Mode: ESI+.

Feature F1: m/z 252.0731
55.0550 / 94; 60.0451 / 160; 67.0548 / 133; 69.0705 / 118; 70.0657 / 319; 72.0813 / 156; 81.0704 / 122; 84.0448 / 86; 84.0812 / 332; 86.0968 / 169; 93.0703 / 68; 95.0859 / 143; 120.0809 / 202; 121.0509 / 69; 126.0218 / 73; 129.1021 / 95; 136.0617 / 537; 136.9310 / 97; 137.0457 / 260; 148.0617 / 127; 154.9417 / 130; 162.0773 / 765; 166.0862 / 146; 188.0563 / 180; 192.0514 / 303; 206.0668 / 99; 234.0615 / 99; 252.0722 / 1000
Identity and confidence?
Fragment formulas: 192.0514 C7H6N5O2+, 188.0563 C8H6N5O+, 162.0773 C7H8N5+, 137.0457 C5H5N4O+. Composition C9H10N5O4+; not identified further. Likely class: Carboxylic acids and derivatives. Retention time: 0.9 min.

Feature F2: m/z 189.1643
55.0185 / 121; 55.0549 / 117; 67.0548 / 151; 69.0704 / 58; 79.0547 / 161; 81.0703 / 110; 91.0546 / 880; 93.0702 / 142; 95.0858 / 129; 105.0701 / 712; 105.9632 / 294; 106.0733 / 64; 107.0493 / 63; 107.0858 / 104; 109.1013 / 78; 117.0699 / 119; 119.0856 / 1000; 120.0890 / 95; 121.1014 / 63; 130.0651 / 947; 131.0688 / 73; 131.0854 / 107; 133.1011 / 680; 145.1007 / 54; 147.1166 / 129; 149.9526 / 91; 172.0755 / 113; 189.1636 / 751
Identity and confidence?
Assigned ions: 119.0856 C9H11+, 105.0701 C8H9+, 91.0546 C7H7+. Composition C14H21+; not identified further. Retention time: 2.5 min.

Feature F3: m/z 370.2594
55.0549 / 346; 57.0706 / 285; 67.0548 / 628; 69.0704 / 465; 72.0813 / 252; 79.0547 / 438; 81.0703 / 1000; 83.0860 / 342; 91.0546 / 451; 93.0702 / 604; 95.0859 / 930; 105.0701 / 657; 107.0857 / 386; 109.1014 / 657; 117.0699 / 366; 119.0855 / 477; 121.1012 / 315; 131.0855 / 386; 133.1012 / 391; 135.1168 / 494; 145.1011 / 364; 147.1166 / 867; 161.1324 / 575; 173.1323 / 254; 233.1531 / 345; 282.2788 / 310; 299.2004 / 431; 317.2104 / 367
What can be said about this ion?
Fragment formulas: 147.1166 C11H15+, 109.1014 C8H13+, 105.0701 C8H9+, 95.0859 C7H11+, 81.0703 C6H9+, 67.0548 C5H7+. Composition C20H36NO5+; not identified further. Retention time: 2.7 min.

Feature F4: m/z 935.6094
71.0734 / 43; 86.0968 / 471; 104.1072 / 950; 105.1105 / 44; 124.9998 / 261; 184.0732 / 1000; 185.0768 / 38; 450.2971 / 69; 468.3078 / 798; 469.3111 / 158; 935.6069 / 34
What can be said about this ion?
Peaks explained: 450.2971 C22H45NO6P+, 184.0732 C5H15NO4P+, 124.9998 C2H6O4P+, 104.1072 C5H14NO+, 86.0968 C5H12N+. Composition C44H93N2O14P2+; not identified further. Likely class: Glycerophospholipids. Retention time: 2.8 min.

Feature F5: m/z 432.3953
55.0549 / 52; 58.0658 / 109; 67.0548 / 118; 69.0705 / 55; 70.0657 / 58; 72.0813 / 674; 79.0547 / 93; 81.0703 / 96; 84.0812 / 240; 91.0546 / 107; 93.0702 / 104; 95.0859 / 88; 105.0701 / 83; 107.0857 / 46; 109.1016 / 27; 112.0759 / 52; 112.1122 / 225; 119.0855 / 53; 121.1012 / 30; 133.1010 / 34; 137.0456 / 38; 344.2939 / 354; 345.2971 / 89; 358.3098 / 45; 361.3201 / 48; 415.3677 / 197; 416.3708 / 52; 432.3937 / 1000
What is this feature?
Fragment formulas: 415.3677 C27H47N2O+, 344.2939 C23H38NO+, 112.1122 C7H14N+, 84.0812 C5H10N+, 72.0813 C4H10N+, 67.0548 C5H7+. Ion C27H50N3O+, likely [M+H]+ of C27H49N3O; structure open. Likely class: Carboxylic acids and derivatives. Retention time: 2.7 min.

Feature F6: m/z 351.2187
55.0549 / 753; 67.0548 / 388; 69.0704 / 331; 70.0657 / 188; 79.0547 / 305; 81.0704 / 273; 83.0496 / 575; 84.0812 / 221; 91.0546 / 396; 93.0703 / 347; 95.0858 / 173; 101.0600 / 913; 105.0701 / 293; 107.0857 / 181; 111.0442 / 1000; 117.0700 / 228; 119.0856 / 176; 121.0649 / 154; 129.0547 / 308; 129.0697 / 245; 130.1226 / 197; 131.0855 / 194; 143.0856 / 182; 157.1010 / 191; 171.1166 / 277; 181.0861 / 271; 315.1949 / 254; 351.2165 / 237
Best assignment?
Peaks explained: 111.0442 C6H7O2+, 101.0600 C5H9O2+, 91.0546 C7H7+, 83.0496 C5H7O+, 67.0548 C5H7+, 55.0549 C4H7+. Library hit: CCC=CCC(O)C=CC1C(O)CC2OC(=CCCCC(=O)O)CC21; C20H30O5; [M+H]+. Belongs to Organic acids and derivatives > Hydroxy acids and derivatives. Retention time: 2.5 min.

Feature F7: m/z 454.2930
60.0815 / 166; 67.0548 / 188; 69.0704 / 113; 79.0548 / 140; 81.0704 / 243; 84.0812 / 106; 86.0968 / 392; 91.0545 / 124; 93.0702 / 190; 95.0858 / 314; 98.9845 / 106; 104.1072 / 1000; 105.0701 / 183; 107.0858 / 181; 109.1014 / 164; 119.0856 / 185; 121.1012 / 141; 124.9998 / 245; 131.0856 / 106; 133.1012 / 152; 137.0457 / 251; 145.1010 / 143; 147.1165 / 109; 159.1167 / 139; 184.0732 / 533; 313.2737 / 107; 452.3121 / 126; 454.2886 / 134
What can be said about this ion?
Fragment formulas: 184.0732 C5H15NO4P+, 104.1072 C5H14NO+. Composition C21H45NO7P+; not identified further. Likely class: Glycerophospholipids. Retention time: 2.8 min.

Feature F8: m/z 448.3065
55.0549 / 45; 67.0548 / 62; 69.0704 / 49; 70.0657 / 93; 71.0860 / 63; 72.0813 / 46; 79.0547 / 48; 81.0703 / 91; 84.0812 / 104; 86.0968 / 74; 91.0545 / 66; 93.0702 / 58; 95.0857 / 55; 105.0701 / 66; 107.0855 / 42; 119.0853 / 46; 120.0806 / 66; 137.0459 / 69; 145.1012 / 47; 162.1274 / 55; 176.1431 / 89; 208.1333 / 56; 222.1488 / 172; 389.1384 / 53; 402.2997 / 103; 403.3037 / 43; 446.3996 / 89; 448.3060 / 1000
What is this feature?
Composition C26H42NO5+; not identified further. Another ion of the same compound would help confirm this. Retention time: 2.6 min.

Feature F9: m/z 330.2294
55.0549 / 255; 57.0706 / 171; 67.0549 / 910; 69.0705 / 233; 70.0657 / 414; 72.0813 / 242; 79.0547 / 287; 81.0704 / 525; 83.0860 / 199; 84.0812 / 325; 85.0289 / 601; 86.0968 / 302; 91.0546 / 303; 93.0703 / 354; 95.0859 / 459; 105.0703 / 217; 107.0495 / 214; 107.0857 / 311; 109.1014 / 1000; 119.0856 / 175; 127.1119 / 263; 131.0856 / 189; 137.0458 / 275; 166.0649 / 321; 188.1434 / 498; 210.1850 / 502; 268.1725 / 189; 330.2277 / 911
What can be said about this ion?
Fragment formulas: 109.1014 C8H13+, 85.0289 C4H5O2+, 67.0549 C5H7+. Lipid: CAR 10:1;O (C17H31NO5, [M+H]+). Only the carbons, unsaturation and extra oxygens of the chain are known. Retention time: 2.5 min.

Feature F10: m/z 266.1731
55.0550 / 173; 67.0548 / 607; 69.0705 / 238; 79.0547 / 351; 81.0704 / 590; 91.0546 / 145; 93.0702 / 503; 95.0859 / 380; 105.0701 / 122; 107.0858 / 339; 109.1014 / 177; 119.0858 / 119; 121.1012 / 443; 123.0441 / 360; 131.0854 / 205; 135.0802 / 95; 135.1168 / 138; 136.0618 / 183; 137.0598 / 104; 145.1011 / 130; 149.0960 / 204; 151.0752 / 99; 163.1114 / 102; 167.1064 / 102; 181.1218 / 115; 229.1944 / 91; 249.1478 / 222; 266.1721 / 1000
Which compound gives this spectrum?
Composition C13H25NNaO3+; not identified further. Another ion of the same compound would help confirm this. Retention time: 2.6 min.

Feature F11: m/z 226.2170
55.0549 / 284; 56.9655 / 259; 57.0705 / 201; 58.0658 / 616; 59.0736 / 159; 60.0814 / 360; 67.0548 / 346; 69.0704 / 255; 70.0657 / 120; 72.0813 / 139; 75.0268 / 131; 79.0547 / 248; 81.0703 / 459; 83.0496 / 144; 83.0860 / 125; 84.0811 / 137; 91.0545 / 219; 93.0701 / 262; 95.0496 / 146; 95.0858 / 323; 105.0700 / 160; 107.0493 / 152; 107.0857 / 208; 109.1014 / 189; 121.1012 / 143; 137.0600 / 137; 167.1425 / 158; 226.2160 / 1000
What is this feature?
Composition C14H28NO+; not identified further. Retention time: 2.6 min.

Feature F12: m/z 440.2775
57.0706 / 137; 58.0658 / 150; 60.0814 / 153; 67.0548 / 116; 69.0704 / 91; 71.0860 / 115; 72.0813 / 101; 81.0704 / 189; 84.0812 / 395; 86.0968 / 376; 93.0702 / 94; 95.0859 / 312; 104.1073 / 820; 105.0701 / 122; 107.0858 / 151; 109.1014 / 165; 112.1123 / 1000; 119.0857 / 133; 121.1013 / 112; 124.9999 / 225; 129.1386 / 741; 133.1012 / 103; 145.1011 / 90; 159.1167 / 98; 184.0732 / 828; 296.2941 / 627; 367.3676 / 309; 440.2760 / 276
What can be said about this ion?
Fragment formulas: 296.2941 C19H38NO+, 184.0732 C5H15NO4P+, 112.1123 C7H14N+, 104.1073 C5H14NO+, 86.0968 C5H12N+, 84.0812 C5H10N+. Fragments are those of a lysophosphatidylcholine. Mass fits LPC 12:0, C20H42NO7P, as [M+H]+. Retention time: 2.7 min.

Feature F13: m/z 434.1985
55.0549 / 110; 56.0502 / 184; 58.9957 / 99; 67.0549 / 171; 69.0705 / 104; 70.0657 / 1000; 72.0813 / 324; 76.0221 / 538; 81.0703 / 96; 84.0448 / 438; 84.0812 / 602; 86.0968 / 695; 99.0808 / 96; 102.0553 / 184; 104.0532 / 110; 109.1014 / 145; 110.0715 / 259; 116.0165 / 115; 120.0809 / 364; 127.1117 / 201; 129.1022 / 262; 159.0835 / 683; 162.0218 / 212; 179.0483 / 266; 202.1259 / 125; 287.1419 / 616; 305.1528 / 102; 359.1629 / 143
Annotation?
Fragments: 287.1419 C13H23N2O3S+, 159.0835 C8H15OS+, 86.0968 C5H12N+, 70.0657 C4H8N+. Ion C18H32N3O7S+, likely [M+H]+ of C18H31N3O7S; structure open. Likely class: Carboxylic acids and derivatives. Retention time: 2.4 min.
Candidates for C18H31N3O7S [M+H]+, with the chance of each: CCCCCC(=O)CCSCC(NC(=O)CCC(N)C(=O)O)C(=O)NCC(=O)O (in silico): 20% | CCCCCC(CC=O)SCC(NC(=O)CCC(N)C(=O)O)C(=O)NCC(=O)O: 4% | something else: 76%

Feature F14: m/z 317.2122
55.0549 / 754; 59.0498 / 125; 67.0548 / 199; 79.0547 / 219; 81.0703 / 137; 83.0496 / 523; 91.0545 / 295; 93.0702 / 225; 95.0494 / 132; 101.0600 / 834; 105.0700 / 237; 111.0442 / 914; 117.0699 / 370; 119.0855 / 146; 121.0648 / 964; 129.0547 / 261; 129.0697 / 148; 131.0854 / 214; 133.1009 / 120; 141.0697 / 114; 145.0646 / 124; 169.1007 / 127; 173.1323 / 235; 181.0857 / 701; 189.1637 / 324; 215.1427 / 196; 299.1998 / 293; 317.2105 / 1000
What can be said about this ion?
Fragments: 181.0857 C10H13O3+, 121.0648 C8H9O+, 111.0442 C6H7O2+, 101.0600 C5H9O2+, 83.0496 C5H7O+, 55.0549 C4H7+. Composition C20H29O3+; not identified further. Retention time: 2.5 min.

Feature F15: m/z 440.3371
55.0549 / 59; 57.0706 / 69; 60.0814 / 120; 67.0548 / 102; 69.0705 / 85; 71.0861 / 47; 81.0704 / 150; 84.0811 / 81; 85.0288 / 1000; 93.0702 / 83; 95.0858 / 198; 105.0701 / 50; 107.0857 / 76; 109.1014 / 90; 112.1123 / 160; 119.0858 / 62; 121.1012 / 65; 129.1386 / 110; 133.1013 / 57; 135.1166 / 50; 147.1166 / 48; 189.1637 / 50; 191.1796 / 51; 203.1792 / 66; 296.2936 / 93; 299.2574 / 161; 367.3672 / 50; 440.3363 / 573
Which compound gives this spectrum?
Assigned ions: 299.2574 C18H35O3+, 112.1123 C7H14N+, 95.0858 C7H11+, 85.0288 C4H5O2+. Lipid: CAR 18:2;O (C25H45NO5, [M+H]+). Retention time: 2.8 min.

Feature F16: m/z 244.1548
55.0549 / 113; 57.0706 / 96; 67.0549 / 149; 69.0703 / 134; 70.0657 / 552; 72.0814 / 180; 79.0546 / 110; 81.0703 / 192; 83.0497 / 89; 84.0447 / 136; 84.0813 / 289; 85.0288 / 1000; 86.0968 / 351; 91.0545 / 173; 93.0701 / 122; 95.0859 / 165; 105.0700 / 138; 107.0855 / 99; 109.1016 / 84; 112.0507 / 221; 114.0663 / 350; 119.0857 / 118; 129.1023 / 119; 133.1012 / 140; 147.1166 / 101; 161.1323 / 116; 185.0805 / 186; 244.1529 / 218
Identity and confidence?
Fragments: 85.0288 C4H5O2+, 70.0657 C4H8N+. Level 3: CAR 5:1 | C12H21NO4 | [M+H]+. Retention time: 1.8 min.

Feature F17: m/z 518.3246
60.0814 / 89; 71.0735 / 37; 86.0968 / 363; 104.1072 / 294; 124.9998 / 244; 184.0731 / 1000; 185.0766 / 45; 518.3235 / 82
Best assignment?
Composition C24H50NNaO7P+; not identified further. Likely class: Glycerophospholipids. Another ion of the same compound would help confirm this. Retention time: 2.8 min.

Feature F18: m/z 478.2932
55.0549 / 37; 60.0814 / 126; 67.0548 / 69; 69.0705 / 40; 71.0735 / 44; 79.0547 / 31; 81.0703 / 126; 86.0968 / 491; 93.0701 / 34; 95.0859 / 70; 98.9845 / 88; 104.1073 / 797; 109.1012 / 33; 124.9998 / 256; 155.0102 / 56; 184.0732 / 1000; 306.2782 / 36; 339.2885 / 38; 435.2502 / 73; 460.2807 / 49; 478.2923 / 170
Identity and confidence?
Assigned ions: 184.0732 C5H15NO4P+, 124.9998 C2H6O4P+, 104.1073 C5H14NO+, 86.0968 C5H12N+, 81.0703 C6H9+, 60.0814 C3H10N+. Level 3: LPC 15:2 | C23H44NO7P | [M+H]+. Retention time: 2.8 min.

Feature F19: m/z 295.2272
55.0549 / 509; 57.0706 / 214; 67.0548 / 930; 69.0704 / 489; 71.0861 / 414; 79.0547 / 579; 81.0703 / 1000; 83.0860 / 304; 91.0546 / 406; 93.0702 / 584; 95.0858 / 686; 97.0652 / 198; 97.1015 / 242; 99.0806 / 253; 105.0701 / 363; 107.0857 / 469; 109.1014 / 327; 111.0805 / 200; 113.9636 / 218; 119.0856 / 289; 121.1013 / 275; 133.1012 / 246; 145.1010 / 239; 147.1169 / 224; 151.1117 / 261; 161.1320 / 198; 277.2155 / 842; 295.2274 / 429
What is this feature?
Main product ions: 277.2155 C18H29O2+, 81.0703 C6H9+, 67.0548 C5H7+. Lipid FA 18:3;O (C18H30O3, [M+H]+), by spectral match. The places of the oxygens and of any double bond are not determined. Class: fatty acid. Retention time: 2.6 min.

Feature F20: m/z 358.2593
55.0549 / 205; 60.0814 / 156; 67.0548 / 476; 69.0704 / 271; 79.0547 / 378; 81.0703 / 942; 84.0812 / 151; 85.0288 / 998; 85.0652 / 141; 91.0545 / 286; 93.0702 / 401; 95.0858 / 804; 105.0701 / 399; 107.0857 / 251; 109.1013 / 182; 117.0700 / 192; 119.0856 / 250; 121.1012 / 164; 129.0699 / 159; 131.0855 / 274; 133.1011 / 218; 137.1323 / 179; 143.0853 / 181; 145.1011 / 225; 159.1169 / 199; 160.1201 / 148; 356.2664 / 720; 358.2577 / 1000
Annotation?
Peaks explained: 95.0858 C7H11+, 85.0288 C4H5O2+, 81.0703 C6H9+. Level 3: CAR 12:1;O | C19H35NO5 | [M+H]+. Retention time: 2.6 min.

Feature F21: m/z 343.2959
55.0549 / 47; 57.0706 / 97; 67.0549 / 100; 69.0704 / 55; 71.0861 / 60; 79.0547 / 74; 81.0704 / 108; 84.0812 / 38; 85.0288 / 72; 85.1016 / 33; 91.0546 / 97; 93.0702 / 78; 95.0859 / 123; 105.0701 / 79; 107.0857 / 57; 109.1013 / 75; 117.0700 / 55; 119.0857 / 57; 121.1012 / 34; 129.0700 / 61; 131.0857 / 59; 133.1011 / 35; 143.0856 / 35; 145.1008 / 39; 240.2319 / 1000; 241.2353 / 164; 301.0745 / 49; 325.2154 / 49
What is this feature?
Peaks explained: 240.2319 C15H30NO+, 95.0859 C7H11+. Composition C19H39N2O3+; not identified further. Likely class: Carboxylic acids and derivatives. Retention time: 2.7 min.

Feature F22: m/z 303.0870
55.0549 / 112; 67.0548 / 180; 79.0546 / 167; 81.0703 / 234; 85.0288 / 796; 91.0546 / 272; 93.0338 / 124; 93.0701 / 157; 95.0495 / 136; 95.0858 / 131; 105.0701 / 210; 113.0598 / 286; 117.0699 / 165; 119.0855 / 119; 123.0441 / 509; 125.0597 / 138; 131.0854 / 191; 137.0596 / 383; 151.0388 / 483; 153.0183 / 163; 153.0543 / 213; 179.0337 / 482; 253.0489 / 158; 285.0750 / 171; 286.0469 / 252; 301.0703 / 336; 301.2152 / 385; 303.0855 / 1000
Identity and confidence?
Fragments: 151.0388 C8H7O3+, 123.0441 C7H7O2+, 85.0288 C4H5O2+. Ion C16H15O6+, likely [M+H]+ of C16H14O6; structure open. Retention time: 2.6 min.
Candidates for C16H14O6 [M+H]+, with the chance of each: COc1cc(C2COc3cc(O)cc(O)c3C2=O)ccc1O: 10% | COc1cc(O)ccc1C1Cc2ccc(O)c(O)c2OC1=O: 6% | secundiflorol H, COc1ccc(C2COc3cc(O)cc(O)c3C2=O)cc1O: 3% | Isoferreirin, COc1cc(O)ccc1C1COc2cc(O)cc(O)c2C1=O: 3% | something else: 78%

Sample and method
Source: Mus musculus
Acquired on: Q Exactive Plus
Health: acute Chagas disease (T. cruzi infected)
Time: 10 days of treatment
Treatment: vehicle
Material: large intestine tissue
Intestine segment position: B
Study: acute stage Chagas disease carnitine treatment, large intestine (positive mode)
Keywords: Chagas disease, Trypanosoma cruzi, carnitine, acute stage, benznidazole
